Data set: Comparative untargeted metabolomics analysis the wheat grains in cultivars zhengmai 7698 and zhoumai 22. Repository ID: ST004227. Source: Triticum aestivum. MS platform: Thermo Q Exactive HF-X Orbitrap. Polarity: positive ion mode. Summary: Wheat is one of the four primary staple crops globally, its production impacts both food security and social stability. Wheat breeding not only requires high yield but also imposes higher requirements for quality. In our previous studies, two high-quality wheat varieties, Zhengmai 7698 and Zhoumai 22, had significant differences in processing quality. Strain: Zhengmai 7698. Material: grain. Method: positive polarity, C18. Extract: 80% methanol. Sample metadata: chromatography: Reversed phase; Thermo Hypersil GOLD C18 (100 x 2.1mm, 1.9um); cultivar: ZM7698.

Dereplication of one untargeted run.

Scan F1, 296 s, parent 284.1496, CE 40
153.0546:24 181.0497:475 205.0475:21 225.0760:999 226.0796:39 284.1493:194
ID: C14H22NO5+; most likely C14H22NO5 as [M]+. No structure assigned. Class: Benzene and substituted derivatives.
Candidates for C14H22NO5 [M]+, with the chance of each: 15% COc1cc(C(=O)OCC[N+](C)(C)C)cc(OC)c1O (in silico); 85% other
Assigned peaks: 181.0497 C9H9O4+; 225.0760 C11H13O5+ loss of C3H9N; 284.1493 C14H22NO5+ (precursor)

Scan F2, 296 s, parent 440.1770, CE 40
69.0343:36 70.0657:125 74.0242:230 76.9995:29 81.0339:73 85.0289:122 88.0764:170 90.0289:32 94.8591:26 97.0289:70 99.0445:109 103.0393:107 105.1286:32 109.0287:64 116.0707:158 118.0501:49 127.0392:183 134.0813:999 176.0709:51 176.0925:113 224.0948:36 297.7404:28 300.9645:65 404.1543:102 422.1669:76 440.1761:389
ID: Composition C17H30NO12+; not identified further.
Assigned peaks: 70.0657 C4H8N+; 74.0242 C2H4NO2+; 81.0339 C5H5O+; 85.0289 C4H5O2+; 88.0764 C4H10NO+; 97.0289 C5H5O2+; 99.0445 C5H7O2+; 103.0393 C4H7O3+; 109.0287 C6H5O2+; 116.0707 C5H10NO2+; 118.0501 C4H8NO3+; 127.0392 C6H7O3+; 134.0813 C5H12NO3+; 176.0709 C10H10NO2+; 176.0925 C7H14NO4+; 422.1669 C17H28NO11+ loss of H2O; 440.1761 C17H30NO12+ (precursor)

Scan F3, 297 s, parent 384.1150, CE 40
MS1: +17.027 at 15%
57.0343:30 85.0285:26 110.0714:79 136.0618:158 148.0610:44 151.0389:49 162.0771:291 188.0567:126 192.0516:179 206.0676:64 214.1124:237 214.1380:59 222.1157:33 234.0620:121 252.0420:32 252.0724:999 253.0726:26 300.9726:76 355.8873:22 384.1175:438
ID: [M+H]+, C14H17N5O8, O=C(O)CC(Nc1ncnc2c1ncn2C1OC(CO)C(O)C1O)C(=O)O, S-N6-succinyladenosine [level 2].
Assigned peaks: 57.0343 C3H5O+; 85.0285 C4H5O2+; 148.0610 C5H10NO4+; 206.0676 C8H8N5O2+; 253.0726 C13H9N4O2+; 384.1175 C14H18N5O8+ (precursor)

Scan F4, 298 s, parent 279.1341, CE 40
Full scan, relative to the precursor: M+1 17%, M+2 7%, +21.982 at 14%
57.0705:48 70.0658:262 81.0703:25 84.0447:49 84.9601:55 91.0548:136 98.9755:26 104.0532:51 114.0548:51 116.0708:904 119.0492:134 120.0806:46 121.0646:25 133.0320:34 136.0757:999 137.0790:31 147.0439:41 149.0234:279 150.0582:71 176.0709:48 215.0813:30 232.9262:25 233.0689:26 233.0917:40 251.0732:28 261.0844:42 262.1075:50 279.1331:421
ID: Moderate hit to tyrosyl-proline, NC(Cc1ccc(O)cc1)C(=O)N1CCCC1C(=O)O; C14H18N2O4 as [M+H]+. The formula is firmer than the structure.
Assigned peaks: 70.0658 C4H8N+; 91.0548 C7H7+; 114.0548 C5H8NO2+; 116.0708 C5H10NO2+; 119.0492 C8H7O+; 136.0757 C8H10NO+; 147.0439 C9H7O2+; 149.0234 C8H5O3+; 262.1075 C14H16NO4+ loss of NH3; 279.1331 C14H19N2O4+ (precursor)

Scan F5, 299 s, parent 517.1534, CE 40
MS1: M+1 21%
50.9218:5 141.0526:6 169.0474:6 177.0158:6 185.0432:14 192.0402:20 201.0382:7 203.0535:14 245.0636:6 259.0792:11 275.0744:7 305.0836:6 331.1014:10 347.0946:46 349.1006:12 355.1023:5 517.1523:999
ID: C20H30NaO14+; most likely C20H30O14 as [M+Na]+. No structure assigned.
Assigned peaks: 141.0526 C5H10NaO3+; 169.0474 C6H10NaO4+; 177.0158 C7H6NaO4+; 185.0432 C6H10NaO5+; 192.0402 C8H9NaO4+•; 201.0382 C6H10NaO6+; 203.0535 C6H12NaO6+; 245.0636 C8H14NaO7+; 259.0792 C9H16NaO7+; 275.0744 C9H16NaO8+; 331.1014 C12H20NaO9+; 347.0946 C12H20NaO10+; 517.1523 C20H30NaO14+ (precursor)
